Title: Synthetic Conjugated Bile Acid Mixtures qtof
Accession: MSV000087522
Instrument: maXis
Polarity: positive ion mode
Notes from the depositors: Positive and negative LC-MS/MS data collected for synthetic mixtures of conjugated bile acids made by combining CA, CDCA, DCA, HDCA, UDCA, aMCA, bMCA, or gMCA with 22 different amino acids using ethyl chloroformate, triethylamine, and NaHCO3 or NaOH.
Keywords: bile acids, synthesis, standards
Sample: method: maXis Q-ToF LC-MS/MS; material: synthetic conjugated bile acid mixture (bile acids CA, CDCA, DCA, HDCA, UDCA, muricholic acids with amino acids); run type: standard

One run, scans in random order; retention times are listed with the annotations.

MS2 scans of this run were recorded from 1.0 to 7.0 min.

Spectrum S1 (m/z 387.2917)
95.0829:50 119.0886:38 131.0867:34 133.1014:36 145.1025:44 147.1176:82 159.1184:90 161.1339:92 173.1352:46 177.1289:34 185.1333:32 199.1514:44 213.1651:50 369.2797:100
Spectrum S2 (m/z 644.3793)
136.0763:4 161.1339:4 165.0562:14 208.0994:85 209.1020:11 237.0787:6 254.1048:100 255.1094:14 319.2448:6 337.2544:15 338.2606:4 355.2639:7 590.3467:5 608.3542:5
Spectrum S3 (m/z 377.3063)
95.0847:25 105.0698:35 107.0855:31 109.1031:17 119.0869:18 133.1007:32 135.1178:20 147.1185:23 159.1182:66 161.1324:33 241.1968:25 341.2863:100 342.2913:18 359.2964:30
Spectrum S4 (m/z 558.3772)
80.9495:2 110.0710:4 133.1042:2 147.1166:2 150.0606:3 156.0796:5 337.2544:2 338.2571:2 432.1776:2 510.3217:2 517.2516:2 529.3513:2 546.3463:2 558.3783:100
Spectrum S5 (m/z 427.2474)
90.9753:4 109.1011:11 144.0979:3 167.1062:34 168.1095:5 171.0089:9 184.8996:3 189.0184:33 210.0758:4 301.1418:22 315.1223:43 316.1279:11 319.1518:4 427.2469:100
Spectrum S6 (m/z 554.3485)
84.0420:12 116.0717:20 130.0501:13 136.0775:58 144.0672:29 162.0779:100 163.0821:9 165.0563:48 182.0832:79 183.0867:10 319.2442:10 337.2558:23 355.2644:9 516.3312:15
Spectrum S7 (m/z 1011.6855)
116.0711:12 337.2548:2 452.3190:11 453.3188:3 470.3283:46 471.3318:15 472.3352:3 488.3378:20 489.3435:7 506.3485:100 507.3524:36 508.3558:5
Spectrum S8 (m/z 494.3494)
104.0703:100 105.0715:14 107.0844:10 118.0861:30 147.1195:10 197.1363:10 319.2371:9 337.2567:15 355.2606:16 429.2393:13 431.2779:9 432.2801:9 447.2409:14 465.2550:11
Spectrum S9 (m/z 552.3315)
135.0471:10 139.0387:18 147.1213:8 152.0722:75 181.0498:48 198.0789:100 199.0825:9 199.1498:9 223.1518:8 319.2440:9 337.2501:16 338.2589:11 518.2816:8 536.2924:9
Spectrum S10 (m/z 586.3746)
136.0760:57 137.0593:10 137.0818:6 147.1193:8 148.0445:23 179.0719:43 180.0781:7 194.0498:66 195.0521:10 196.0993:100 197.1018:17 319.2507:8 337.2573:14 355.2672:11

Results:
S1 (387.2917): Composition C25H39O3+; not identified further. Likely class: Steroids and steroid derivatives. Observed at 5.9 min.
Assigned peaks: 131.0867: C10H11+; 133.1014: C10H13+; 145.1025: C11H13+; 147.1176: C11H15+; 159.1184: C12H15+; 161.1339: C12H17+; 173.1352: C13H17+; 177.1289: C12H17O+; 185.1333: C14H17+; 199.1514: C15H19+; 213.1651: C16H21+; 369.2797: C25H37O2+
S2 (644.3793): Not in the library, but it fragments like LDOPA-gMCA (CC(CCC(=O)NC(Cc1ccc(O)c(O)c1)C(=O)O)C1CCC2C3C(O)C(O)C4CC(O)CCC4(C)C3CCC12C) offset by +56.0262 = +C3H4O. Formula C36H53NO9, [M+H]+. The scaffold is a hypothesis. Observed at 5.4 min.
Assigned peaks: 161.1339: C12H17+; 208.0994: C11H14NO3+; 237.0787: C12H13O5+; 254.1048: C12H16NO5+; 319.2448: C24H31+; 337.2544: C24H33O+; 355.2639: C24H35O2+; 590.3467: C36H48NO6+
S3 (377.3063): Composition C24H41O3+; not identified further. Likely class: Steroids and steroid derivatives. Confidence 1.00. Observed at 5.0 min.
Assigned peaks: 105.0698: C8H9+; 107.0855: C8H11+; 109.1031: C8H13+; 119.0869: C9H11+; 133.1007: C10H13+; 135.1178: C10H15+; 147.1185: C11H15+; 159.1182: C12H15+; 161.1324: C12H17+; 341.2863: C24H37O+; 359.2964: C24H39O2+
S4 (558.3772): Composition C31H53NNaO6+; not identified further. Another ion of the same compound would help confirm this. Confidence 0.91. Observed at 5.9 min.
Assigned peaks: 156.0796: C9H11NNa+; 337.2544: C22H34NaO+; 338.2571: C16H36NO6+; 529.3513: C30H50NaO6+; 558.3783: C31H53NNaO6+ precursor
S5 (427.2474): Ion C24H36NaO5+, likely [M+Na]+ of C24H36O5; structure open. Likely class: Benzene and substituted derivatives. Observed at 6.9 min.
Assigned peaks: 109.1011: C8H13+; 167.1062: C8H16NaO2+; 301.1418: C16H22NaO4+; 315.1223: C16H20NaO5+; 319.1518: C16H24NaO5+; 427.2469: C24H36NaO5+ precursor
Possible structures for C24H36O5 [M+Na]+ (probability): CCCCC(CC)COC(=O)c1ccccc1C(=O)OCC(CC)CCC(C)=O (in silico), p=0.08; 2-O-octanoyl 1-O-octyl benzene-1,2-dicarboxylate, CCCCCCCCOC(=O)c1ccccc1C(=O)OC(=O)CCCCCCC, p=0.05; none of these, p=0.87
S6 (554.3485): Tentative composition C33H48NO6+. Another ion of the same compound would help confirm this. Confidence 0.63. Observed at 4.6 min.
Assigned peaks: 116.0717: C5H10NO2+; 130.0501: C5H8NO3+; 136.0775: C8H10NO+; 144.0672: C6H10NO3+; 162.0779: C6H12NO4+; 165.0563: C9H9O3+; 182.0832: C9H12NO3+; 319.2442: C24H31+; 337.2558: C24H33O+; 355.2644: C24H35O2+; 516.3312: C30H46NO6+
S7 (1011.6855): Composition C58H95N2O12+; not identified further. Likely class: Steroids and steroid derivatives. Observed at 4.8 min.
Assigned peaks: 116.0711: C5H10NO2+; 452.3190: C29H42NO3+; 470.3283: C29H44NO4+
S8 (494.3494): Composition C28H48NO6+; not identified further. Likely class: Steroids and steroid derivatives. Observed at 5.0 min.
Assigned peaks: 432.2801: C25H38NO5+
S9 (552.3315): Composition C33H46NO6+; not identified further. Likely class: Steroids and steroid derivatives. Confidence 0.99. Observed at 4.4 min.
Assigned peaks: 139.0387: C7H7O3+; 152.0722: C8H10NO2+; 181.0498: C9H9O4+; 198.0789: C9H12NO4+; 199.1498: C15H19+; 223.1518: C17H19+; 319.2440: C24H31+; 338.2589: C16H36NO6+
S10 (586.3746): Ion C34H52NO7+, likely [M+H]+ of C34H51NO7; structure open. Likely class: Steroids and steroid derivatives. Confidence 0.95. Observed at 5.1 min.
Assigned peaks: 136.0760: C8H10NO+; 137.0593: C8H9O2+; 147.1193: C11H15+; 179.0719: C10H11O3+; 196.0993: C10H14NO3+; 319.2507: C17H35O5+; 337.2573: C24H33O+; 355.2672: C24H35O2+
Possible structures for C34H51NO7 [M+H]+ (probability): COC(=O)C(Cc1ccc(O)cc1)NC(=O)CCC(C)C1CCC2C3C(O)C(O)C4CC(O)CCC4(C)C3CCC12C (in silico), p=0.19; none of these, p=0.81
